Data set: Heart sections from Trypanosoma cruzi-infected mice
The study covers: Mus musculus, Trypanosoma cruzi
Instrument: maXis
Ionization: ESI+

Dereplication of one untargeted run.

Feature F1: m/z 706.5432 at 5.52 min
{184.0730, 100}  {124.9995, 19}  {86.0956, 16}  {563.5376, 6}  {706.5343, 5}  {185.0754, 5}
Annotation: C38H77NO8P+; most likely C38H76NO8P as [M+H]+. No structure assigned. Class: Glycerophospholipids. Confidence 0.94.
Assigned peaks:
  86.0956 C5H12N+
  563.5376 C37H71O3+
  706.5343 C38H77NO8P+ precursor

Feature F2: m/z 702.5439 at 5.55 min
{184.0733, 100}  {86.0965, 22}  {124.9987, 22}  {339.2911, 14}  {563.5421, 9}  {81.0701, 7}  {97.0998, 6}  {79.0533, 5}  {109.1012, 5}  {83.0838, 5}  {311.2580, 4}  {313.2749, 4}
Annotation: Composition C39H77NO7P+; not identified further. Class: Glycerophospholipids. Confidence 0.97.
Assigned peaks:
  79.0533 C6H7+
  81.0701 C6H9+
  83.0838 C6H11+
  86.0965 C5H12N+
  97.0998 C7H13+
  109.1012 C8H13+
  311.2580 C19H35O3+
  563.5421 C37H71O3+

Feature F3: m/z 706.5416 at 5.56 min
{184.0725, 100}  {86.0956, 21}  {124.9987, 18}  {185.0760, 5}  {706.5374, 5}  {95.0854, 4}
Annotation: Lipid: PC 30:0 (C38H76NO8P, [M+H]+).
Assigned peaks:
  86.0956 C5H12N+
  95.0854 C7H11+
  706.5374 C38H77NO8P+ precursor

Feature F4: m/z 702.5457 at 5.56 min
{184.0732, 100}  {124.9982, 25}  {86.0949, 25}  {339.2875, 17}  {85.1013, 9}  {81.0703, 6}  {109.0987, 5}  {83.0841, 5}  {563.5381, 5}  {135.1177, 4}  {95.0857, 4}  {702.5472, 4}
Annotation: Composition C39H77NO7P+; not identified further. Class: Glycerophospholipids. Confidence 0.97.
Assigned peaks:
  81.0703 C6H9+
  83.0841 C6H11+
  85.1013 C6H13+
  86.0949 C5H12N+
  95.0857 C7H11+
  339.2875 C21H39O3+
  563.5381 C37H71O3+
  702.5472 C39H77NO7P+ precursor

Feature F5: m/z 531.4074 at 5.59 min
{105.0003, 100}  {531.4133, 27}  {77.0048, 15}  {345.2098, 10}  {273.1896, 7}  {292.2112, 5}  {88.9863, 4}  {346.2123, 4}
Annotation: C30H59O5S+; most likely C30H58O5S as [M+H]+. No structure assigned. Class: Carboxylic acids and derivatives. Confidence 0.92.
Assigned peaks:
  77.0048 C2H5OS+
  88.9863 C2HO4+
  105.0003 C3H5O2S+
  345.2098 C18H33O4S+
Possible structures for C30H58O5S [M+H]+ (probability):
  Didodecyl 3,3'-sulphinylbispropionate, CCCCCCCCCCCCOC(=O)CC[S+]([O-])CCC(=O)OCCCCCCCCCCCC, p=0.30
  CCCCCCCCCCCCOC(=O)CCSCCC(=O)OCCCCCCC(O)CCCCC, p=0.04
  CCCCCCCCCCCCOC(=O)CCSCC(O)C(=O)OCCCCCCCCCCCC, p=0.03
  CCCCCCCCCCCCOC(=O)CCSCCC(=O)OCCCCCCCCCCCCO (in silico), p=0.03
  not listed, p=0.60

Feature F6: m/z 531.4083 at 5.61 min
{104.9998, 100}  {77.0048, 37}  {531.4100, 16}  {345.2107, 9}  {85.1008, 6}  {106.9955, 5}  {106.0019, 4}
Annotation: C30H59O5S+; most likely C30H58O5S as [M+H]+. No structure assigned. Class: Carboxylic acids and derivatives. Confidence 0.97.
Assigned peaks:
  77.0048 C2H5OS+
  85.1008 C6H13+
  104.9998 C3H5O2S+
  345.2107 C18H33O4S+
  531.4100 C30H59O5S+ precursor
Possible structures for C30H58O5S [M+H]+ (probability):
  Didodecyl 3,3'-sulphinylbispropionate, CCCCCCCCCCCCOC(=O)CC[S+]([O-])CCC(=O)OCCCCCCCCCCCC, p=0.44
  CCCCCCCCCCCCOC(=O)CCSCCC(=O)OCCCCCCC(O)CCCCC, p=0.04
  CCCCCCCCCCCCOC(=O)CCSCC(O)C(=O)OCCCCCCCCCCCC, p=0.03
  CCCCCCCCCCCCOC(=O)CCSCCC(=O)OCCCCCCCCCCCCO (in silico), p=0.03
  not listed, p=0.46

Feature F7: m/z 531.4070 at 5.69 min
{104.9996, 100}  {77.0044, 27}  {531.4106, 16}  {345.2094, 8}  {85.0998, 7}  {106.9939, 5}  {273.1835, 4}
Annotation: C30H59O5S+; most likely C30H58O5S as [M+H]+. No structure assigned. Class: Carboxylic acids and derivatives. Confidence 0.97.
Assigned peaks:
  77.0044 C2H5OS+
  85.0998 C6H13+
  104.9996 C3H5O2S+
  273.1835 C18H25O2+
  345.2094 C18H33O4S+
  531.4106 C30H59O5S+ precursor
Possible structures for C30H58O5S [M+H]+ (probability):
  Didodecyl 3,3'-sulphinylbispropionate, CCCCCCCCCCCCOC(=O)CC[S+]([O-])CCC(=O)OCCCCCCCCCCCC, p=0.44
  CCCCCCCCCCCCOC(=O)CCSCCC(=O)OCCCCCCC(O)CCCCC, p=0.04
  CCCCCCCCCCCCOC(=O)CCSCC(O)C(=O)OCCCCCCCCCCCC, p=0.03
  CCCCCCCCCCCCOC(=O)CCSCCC(=O)OCCCCCCCCCCCCO (in silico), p=0.03
  not listed, p=0.46

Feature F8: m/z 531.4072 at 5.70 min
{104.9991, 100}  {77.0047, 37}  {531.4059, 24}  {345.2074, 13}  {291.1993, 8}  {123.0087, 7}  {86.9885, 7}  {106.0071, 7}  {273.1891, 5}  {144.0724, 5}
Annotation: C30H59O5S+; most likely C30H58O5S as [M+H]+. No structure assigned. Class: Carboxylic acids and derivatives. Confidence 0.94.
Assigned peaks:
  77.0047 C2H5OS+
  86.9885 C3H3OS+
  104.9991 C3H5O2S+
  123.0087 C3H7O3S+
  273.1891 C15H29O2S+
  291.1993 C15H31O3S+
  345.2074 C18H33O4S+
  531.4059 C30H59O5S+ precursor
Possible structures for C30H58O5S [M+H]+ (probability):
  Didodecyl 3,3'-sulphinylbispropionate, CCCCCCCCCCCCOC(=O)CC[S+]([O-])CCC(=O)OCCCCCCCCCCCC, p=0.30
  CCCCCCCCCCCCOC(=O)CCSCCC(=O)OCCCCCCC(O)CCCCC, p=0.04
  CCCCCCCCCCCCOC(=O)CCSCC(O)C(=O)OCCCCCCCCCCCC, p=0.03
  CCCCCCCCCCCCOC(=O)CCSCCC(=O)OCCCCCCCCCCCCO (in silico), p=0.03
  not listed, p=0.60

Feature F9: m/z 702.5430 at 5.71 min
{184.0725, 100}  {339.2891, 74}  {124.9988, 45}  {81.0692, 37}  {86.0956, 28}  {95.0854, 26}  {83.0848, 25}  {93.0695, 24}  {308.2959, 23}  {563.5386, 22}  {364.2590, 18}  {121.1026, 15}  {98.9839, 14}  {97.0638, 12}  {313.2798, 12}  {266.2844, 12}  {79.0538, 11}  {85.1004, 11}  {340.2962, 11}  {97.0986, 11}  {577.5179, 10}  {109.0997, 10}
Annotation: Ion formula probably C39H77NO7P+. Class: Glycerophospholipids. Confidence 0.84.
Assigned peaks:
  79.0538 C6H7+
  81.0692 C6H9+
  83.0848 C6H11+
  85.1004 C6H13+
  93.0695 C7H9+
  95.0854 C7H11+
  97.0638 C6H9O+
  98.9839 H4O4P+
  109.0997 C8H13+
  266.2844 C18H36N+
  308.2959 C20H38NO+
  339.2891 C21H39O3+
  340.2962 C24H38N+
  563.5386 C37H71O3+
  577.5179 C37H69O4+

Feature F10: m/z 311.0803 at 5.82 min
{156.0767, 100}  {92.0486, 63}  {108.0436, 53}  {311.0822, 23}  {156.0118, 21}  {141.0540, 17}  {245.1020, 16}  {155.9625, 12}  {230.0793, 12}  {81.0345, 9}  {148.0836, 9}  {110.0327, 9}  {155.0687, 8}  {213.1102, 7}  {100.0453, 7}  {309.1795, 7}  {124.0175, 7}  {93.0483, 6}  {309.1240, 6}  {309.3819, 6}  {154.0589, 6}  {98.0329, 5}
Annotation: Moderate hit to Sulfadimethoxine, COc1cc(NS(=O)(=O)c2ccc(N)cc2)nc(OC)n1; C12H14N4O4S as [M+H]+. The formula is firmer than the structure. Could also be Sulfadoxine (COc1ncnc(NS(=O)(=O)c2ccc(N)cc2)c1OC). (Benzenoids > Benzene and substituted derivatives).
Assigned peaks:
  92.0486 C6H6N+
  108.0436 C6H6NO+
  141.0540 C7H9O3+
  154.0589 C6H8N3O2+
  155.0687 C8H11O3+
  156.0118 C6H6NO2S+
  156.0767 C6H10N3O2+
  245.1020 C12H13N4O2+
  311.0822 C12H15N4O4S+ precursor

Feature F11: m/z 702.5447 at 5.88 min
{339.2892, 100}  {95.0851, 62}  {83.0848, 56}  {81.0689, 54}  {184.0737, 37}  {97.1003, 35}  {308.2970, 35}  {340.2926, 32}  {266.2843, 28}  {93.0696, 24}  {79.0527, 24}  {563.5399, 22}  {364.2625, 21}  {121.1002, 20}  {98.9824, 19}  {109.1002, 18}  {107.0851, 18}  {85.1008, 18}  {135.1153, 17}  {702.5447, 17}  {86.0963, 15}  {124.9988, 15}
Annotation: Composition C39H77NO7P+; not identified further. Class: Glycerophospholipids. Confidence 1.00.
Assigned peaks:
  79.0527 C6H7+
  81.0689 C6H9+
  83.0848 C6H11+
  85.1008 C6H13+
  86.0963 C5H12N+
  93.0696 C7H9+
  95.0851 C7H11+
  97.1003 C7H13+
  98.9824 H4O4P+
  107.0851 C8H11+
  109.1002 C8H13+
  121.1002 C9H13+
  135.1153 C10H15+
  266.2843 C18H36N+
  339.2892 C21H39O3+
  563.5399 C37H71O3+
  702.5447 C39H77NO7P+ precursor

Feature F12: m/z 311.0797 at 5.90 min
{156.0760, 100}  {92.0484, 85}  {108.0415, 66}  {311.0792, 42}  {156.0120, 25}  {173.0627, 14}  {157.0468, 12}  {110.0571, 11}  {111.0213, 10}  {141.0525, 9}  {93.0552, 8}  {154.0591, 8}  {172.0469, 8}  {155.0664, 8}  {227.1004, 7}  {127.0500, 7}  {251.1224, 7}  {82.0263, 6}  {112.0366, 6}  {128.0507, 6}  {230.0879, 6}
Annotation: Sulfadimethoxine, C12H14N4O4S, [M+H]+, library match (level 2). SMILES COc1cc(NS(=O)(=O)c2ccc(N)cc2)nc(OC)n1 Stereochemistry is not determined. Compound class: Benzene and substituted derivatives.
Assigned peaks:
  92.0484 C6H6N+
  93.0552 C3H9O3+
  127.0500 C5H7N2O2+
  154.0591 C6H8N3O2+
  156.0120 C6H6NO2S+
  156.0760 C6H10N3O2+
  173.0627 C8H13O2S+
  311.0792 C12H15N4O4S+ precursor

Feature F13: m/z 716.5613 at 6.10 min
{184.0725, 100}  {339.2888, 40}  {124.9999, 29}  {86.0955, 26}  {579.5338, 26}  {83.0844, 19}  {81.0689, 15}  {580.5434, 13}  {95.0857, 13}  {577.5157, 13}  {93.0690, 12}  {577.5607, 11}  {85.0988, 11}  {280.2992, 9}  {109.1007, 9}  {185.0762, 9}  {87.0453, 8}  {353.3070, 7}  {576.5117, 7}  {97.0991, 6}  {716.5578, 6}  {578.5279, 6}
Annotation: ether phosphatidylcholine; PC O-32:2; C40H78NO7P; [M+H]+. Only the total of carbons and double bonds is known.
Assigned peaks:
  81.0689 C6H9+
  83.0844 C6H11+
  86.0955 C5H12N+
  93.0690 C7H9+
  95.0857 C7H11+
  97.0991 C7H13+
  109.1007 C8H13+
  280.2992 C19H38N+
  339.2888 C21H39O3+
  577.5157 C37H69O4+
  578.5279 C33H73NO4P+
  579.5338 C37H71O4+
  716.5578 C40H79NO7P+ precursor

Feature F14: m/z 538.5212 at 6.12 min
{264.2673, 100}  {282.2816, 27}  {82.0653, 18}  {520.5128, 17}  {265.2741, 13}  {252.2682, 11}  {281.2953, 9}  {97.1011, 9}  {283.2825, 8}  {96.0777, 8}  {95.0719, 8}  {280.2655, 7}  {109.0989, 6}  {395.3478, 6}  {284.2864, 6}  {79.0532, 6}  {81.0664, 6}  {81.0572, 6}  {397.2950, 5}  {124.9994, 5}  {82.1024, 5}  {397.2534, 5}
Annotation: [M+H]+ of C34H67NO3. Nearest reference: Cer 18:1;O2/16:0; the fit is partial. Double-bond positions are not determined. Belongs to ceramide.
Assigned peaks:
  79.0532 C6H7+
  82.0653 C5H8N+
  252.2682 C17H34N+
  264.2673 C18H34N+

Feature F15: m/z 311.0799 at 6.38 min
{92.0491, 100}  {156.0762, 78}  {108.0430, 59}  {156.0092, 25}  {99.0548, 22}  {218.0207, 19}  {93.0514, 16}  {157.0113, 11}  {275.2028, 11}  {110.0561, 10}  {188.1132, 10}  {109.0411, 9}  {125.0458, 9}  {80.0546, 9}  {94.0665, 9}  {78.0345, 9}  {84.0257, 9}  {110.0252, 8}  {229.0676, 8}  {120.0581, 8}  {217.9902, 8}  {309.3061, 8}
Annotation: C12H14N4O4S, [M+H]+: Sulfadimethoxine or an isomer (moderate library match). COc1cc(NS(=O)(=O)c2ccc(N)cc2)nc(OC)n1 The isomer Sulfadoxine (COc1ncnc(NS(=O)(=O)c2ccc(N)cc2)c1OC) fits about as well. Class: Benzenoids / Benzene and substituted derivatives.
Assigned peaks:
  92.0491 C6H6N+
  99.0548 C4H7N2O+
  108.0430 C6H6NO+
  120.0581 C3H10N3S+
  156.0762 C6H10N3O2+
  218.0207 C6H8N3O4S+

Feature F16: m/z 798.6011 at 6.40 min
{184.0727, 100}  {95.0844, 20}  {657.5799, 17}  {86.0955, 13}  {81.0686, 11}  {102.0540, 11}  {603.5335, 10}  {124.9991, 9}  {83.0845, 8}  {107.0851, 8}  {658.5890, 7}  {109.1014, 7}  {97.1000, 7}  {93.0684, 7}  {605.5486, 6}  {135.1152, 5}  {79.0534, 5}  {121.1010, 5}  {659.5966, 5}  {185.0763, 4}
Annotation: Composition C45H85NO8P+; not identified further. Class: Glycerophospholipids. Confidence 0.96.
Assigned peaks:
  79.0534 C6H7+
  81.0686 C6H9+
  83.0845 C6H11+
  86.0955 C5H12N+
  93.0684 C7H9+
  95.0844 C7H11+
  97.1000 C7H13+
  102.0540 C4H8NO2+
  107.0851 C8H11+
  109.1014 C8H13+
  121.1010 C9H13+
  135.1152 C10H15+
  603.5335 C39H71O4+
  605.5486 C39H73O4+
  657.5799 C43H77O4+
  659.5966 C43H79O4+

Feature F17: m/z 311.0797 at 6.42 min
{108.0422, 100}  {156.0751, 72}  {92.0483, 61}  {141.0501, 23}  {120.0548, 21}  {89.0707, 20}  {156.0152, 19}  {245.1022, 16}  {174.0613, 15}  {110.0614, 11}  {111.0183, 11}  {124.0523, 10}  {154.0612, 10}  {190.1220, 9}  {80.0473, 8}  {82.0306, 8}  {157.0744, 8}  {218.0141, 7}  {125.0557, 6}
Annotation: Tentative: Sulfadimethoxine (C12H14N4O4S, [M+H]+), COc1cc(NS(=O)(=O)c2ccc(N)cc2)nc(OC)n1, or a close isomer. (Benzene and substituted derivatives).
Assigned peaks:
  89.0707 C3H9N2O+
  92.0483 C6H6N+
  120.0548 C6H6N3+
  125.0557 C2H9N2O4+
  154.0612 C6H8N3O2+
  156.0751 C6H10N3O2+
  245.1022 C12H13N4O2+

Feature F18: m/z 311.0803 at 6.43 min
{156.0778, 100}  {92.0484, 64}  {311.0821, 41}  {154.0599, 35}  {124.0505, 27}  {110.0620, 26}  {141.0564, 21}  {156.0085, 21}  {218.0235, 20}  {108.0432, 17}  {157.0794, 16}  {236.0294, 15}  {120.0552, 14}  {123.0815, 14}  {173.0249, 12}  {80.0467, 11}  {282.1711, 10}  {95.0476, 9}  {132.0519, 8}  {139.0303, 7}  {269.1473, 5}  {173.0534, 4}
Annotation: [M+H]+ of C12H14N4O4S. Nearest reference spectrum Sulfadimethoxine, COc1cc(NS(=O)(=O)c2ccc(N)cc2)nc(OC)n1; the fit is partial, so an isomer is as likely. Class: Benzene and substituted derivatives.
Assigned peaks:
  92.0484 C6H6N+
  108.0432 C6H6NO+
  120.0552 C6H6N3+
  124.0505 C5H6N3O+
  154.0599 C6H8N3O2+
  173.0534 C6H9N2O4+
  311.0821 C12H15N4O4S+ precursor

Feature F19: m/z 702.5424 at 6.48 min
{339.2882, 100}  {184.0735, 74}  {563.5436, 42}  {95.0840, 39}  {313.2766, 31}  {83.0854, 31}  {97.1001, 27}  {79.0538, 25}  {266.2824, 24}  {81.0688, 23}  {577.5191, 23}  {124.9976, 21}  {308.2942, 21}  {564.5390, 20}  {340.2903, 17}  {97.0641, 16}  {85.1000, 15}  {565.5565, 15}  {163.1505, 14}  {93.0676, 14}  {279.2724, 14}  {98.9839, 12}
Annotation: Composition C39H77NO7P+; not identified further. Class: Glycerophospholipids. Confidence 0.98.
Assigned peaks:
  79.0538 C6H7+
  81.0688 C6H9+
  83.0854 C6H11+
  85.1000 C6H13+
  95.0840 C7H11+
  97.0641 C6H9O+
  97.1001 C7H13+
  98.9839 H4O4P+
  266.2824 C18H36N+
  308.2942 C20H38NO+
  339.2882 C21H39O3+
  565.5565 C37H73O3+
  577.5191 C37H69O4+

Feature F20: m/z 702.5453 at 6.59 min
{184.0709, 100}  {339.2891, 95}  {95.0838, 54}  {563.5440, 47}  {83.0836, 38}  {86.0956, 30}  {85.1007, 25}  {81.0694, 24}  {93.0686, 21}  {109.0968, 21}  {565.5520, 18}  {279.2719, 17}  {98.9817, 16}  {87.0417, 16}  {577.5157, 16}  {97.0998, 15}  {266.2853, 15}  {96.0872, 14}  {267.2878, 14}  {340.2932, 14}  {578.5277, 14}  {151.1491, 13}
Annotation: Composition C39H77NO7P+; not identified further. Class: Glycerophospholipids. Confidence 0.97.
Assigned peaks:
  81.0694 C6H9+
  83.0836 C6H11+
  85.1007 C6H13+
  86.0956 C5H12N+
  93.0686 C7H9+
  95.0838 C7H11+
  97.0998 C7H13+
  266.2853 C18H36N+
  339.2891 C21H39O3+
  565.5520 C37H73O3+
  577.5157 C37H69O4+
  578.5277 C33H73NO4P+

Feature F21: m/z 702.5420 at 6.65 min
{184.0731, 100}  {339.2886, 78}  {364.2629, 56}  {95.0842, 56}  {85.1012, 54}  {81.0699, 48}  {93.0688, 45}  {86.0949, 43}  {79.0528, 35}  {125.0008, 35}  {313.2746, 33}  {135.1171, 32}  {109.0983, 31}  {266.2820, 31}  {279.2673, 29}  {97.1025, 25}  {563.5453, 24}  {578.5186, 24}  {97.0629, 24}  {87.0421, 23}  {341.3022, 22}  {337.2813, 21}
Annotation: Composition C39H77NO7P+; not identified further. Class: Glycerophospholipids. Confidence 0.98.
Assigned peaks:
  79.0528 C6H7+
  81.0699 C6H9+
  85.1012 C6H13+
  86.0949 C5H12N+
  87.0421 C4H7O2+
  93.0688 C7H9+
  95.0842 C7H11+
  97.0629 C6H9O+
  135.1171 C10H15+
  266.2820 C18H36N+
  279.2673 C19H35O+
  337.2813 C18H42O3P+
  339.2886 C21H39O3+
  341.3022 C21H41O3+
  364.2629 C25H34NO+
  578.5186 C33H73NO4P+

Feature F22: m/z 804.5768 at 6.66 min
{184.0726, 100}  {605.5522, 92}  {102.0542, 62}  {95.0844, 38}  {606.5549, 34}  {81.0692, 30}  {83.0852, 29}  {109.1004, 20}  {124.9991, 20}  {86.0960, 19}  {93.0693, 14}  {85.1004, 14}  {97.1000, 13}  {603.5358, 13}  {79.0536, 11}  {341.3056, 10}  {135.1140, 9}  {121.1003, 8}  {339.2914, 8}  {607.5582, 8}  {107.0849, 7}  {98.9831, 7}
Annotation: C43H83NO10P+; most likely C43H82NO10P as [M+H]+. No structure assigned. Class: Glycerophospholipids. Confidence 0.94.
Assigned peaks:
  79.0536 C6H7+
  81.0692 C6H9+
  83.0852 C6H11+
  85.1004 C6H13+
  86.0960 C5H12N+
  93.0693 C7H9+
  95.0844 C7H11+
  97.1000 C7H13+
  98.9831 H4O4P+
  102.0542 C4H8NO2+
  107.0849 C8H11+
  109.1004 C8H13+
  121.1003 C9H13+
  603.5358 C39H71O4+
  605.5522 C39H73O4+
Possible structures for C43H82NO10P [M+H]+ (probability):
  CCCCCCCCC=CCCCCCCCC(=O)OC(COC(=O)CCCCCCCCCCCCCCCCC)COP(=O)(O)OCCNCC(=O)O, p=0.30
  PT(18:0/18:1(9Z)), CCCCCCCCC=CCCCCCCCC(=O)OC(COC(=O)CCCCCCCCCCCCCCCCC)COP(=O)(O)OC(C)C(N)C(=O)O, p=0.12
  CCCCCCCCC=CCCCCCCCC(=O)OC(COC(=O)CCCCCCCCCCCCCCCCC)COP(=O)(O)OCC(NC)C(=O)O, p=0.04
  not listed, p=0.54

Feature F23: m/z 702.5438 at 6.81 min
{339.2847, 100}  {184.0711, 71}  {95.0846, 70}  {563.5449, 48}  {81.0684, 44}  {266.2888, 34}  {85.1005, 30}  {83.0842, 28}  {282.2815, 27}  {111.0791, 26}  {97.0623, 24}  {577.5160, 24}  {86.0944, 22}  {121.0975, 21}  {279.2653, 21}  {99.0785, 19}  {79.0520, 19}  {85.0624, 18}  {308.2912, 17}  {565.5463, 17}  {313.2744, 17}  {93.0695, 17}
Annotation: Ion formula probably C39H77NO7P+. Class: Glycerophospholipids. Confidence 0.75.
Assigned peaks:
  81.0684 C6H9+
  83.0842 C6H11+
  85.1005 C6H13+
  93.0695 C7H9+
  95.0846 C7H11+
  99.0785 C6H11O+
  111.0791 C7H11O+
  279.2653 C19H35O+
  308.2912 C20H38NO+
  339.2847 C21H39O3+
  577.5160 C37H69O4+

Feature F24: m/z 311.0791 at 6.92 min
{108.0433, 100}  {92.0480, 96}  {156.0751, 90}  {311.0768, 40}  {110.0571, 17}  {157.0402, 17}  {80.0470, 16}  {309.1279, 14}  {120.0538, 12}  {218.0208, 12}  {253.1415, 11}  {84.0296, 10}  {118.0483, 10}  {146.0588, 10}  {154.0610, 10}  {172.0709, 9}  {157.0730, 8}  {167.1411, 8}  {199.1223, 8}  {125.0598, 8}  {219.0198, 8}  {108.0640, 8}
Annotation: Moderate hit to Sulfadimethoxine, O=S(=O)(Nc1cc(OC)nc(OC)n1)c1ccc(N)cc1; C12H14N4O4S as [M+H]+. The formula is firmer than the structure. Belongs to Benzenoids / Benzene and substituted derivatives.
Assigned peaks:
  92.0480 C6H6N+
  108.0433 C6H6NO+
  125.0598 C7H9O2+
  154.0610 C6H8N3O2+
  156.0751 C6H10N3O2+
  172.0709 C6H10N3O3+
  218.0208 C6H8N3O4S+
  311.0768 C12H15N4O4S+ precursor

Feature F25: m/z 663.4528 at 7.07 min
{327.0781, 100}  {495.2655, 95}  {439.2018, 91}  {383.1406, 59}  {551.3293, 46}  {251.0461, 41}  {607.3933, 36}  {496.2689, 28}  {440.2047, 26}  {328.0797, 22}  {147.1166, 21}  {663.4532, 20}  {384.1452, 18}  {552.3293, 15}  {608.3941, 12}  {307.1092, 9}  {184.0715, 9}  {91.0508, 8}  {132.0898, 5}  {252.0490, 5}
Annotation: Level 3: C42H63O4P | [M+H]+ | Tris(2,4-di-tert-butylphenyl)phosphate or isomer | CC(C)(C)c1ccc(OP(=O)(Oc2ccc(C(C)(C)C)cc2C(C)(C)C)Oc2ccc(C(C)(C)C)cc2C(C)(C)C)c(C(C)(C)C)c1. (Organic acids and derivatives > Organic phosphoric acids and derivatives).
Assigned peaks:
  383.1406 C22H24O4P+
  439.2018 C26H32O4P+
  495.2655 C30H40O4P+
  551.3293 C34H48O4P+
  607.3933 C38H56O4P+
  663.4532 C42H64O4P+ precursor
